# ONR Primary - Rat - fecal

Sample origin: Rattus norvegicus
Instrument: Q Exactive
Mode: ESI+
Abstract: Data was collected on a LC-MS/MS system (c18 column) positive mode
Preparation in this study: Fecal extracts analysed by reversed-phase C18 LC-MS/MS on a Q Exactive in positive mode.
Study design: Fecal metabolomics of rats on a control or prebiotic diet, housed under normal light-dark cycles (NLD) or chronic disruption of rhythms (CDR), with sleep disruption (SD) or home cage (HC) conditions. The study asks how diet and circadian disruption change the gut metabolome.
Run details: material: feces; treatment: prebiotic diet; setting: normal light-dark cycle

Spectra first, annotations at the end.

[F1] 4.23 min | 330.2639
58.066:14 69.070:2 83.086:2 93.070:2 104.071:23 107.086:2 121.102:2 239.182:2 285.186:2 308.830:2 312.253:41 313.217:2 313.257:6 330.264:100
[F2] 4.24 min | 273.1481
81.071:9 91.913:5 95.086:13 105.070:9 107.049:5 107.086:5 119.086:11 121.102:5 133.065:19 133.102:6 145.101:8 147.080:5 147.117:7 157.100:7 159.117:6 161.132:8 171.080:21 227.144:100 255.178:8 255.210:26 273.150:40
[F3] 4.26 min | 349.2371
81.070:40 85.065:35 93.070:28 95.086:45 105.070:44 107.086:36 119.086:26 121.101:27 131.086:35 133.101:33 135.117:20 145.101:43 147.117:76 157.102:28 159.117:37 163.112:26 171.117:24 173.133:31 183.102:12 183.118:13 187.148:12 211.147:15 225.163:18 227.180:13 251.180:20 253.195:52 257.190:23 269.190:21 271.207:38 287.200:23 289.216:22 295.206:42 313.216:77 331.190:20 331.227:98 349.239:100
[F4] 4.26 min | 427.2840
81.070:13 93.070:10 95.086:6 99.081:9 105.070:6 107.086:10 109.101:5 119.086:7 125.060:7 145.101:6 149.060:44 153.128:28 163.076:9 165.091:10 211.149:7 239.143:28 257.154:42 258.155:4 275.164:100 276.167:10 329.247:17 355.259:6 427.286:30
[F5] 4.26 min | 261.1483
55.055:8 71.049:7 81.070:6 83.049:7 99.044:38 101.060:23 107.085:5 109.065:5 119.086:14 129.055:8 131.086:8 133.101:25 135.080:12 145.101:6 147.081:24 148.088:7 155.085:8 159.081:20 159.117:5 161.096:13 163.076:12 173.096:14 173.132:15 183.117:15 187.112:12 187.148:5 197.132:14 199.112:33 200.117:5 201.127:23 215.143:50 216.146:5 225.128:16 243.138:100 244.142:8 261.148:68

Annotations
F1 (330.2639): The ion is C18H36NO4+. Likely class: Carboxylic acids and derivatives.
Structure candidates for C18H35NO4 [M+H]+, most likely first: C[N+](C)(CCCCCCCCCCCCCC(=O)O)CC(=O)[O-] (in silico): 0.12; something else: 0.88
F2 (273.1481): The ion is C17H21O3+.
F3 (349.2371): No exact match. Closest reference: Alfaxalone, CC(=O)C1CCC2C3CCC4CC(O)CCC4(C)C3C(=O)CC12C ([M+H]+ 333.2424), shifted by +15.9949 (+O). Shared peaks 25, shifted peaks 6. Formula C21H32O4, [M+H]+. Treat the relationship as a lead only.
F4 (427.2840): Ion formula probably C27H39O4+.
F5 (261.1483): Ion C16H21O3+, likely [M+H]+ of C16H20O3; structure open.
Structure candidates, most likely first: CC(O)C=CC1C=CC(=O)C1=CCCCCCC(=O)O as [M+H-H2O]+: 0.05; CC=CCC1C=CC(=O)C1=CCC1CCCC(=O)O1 as [M+H]+: 0.05; something else: 0.90
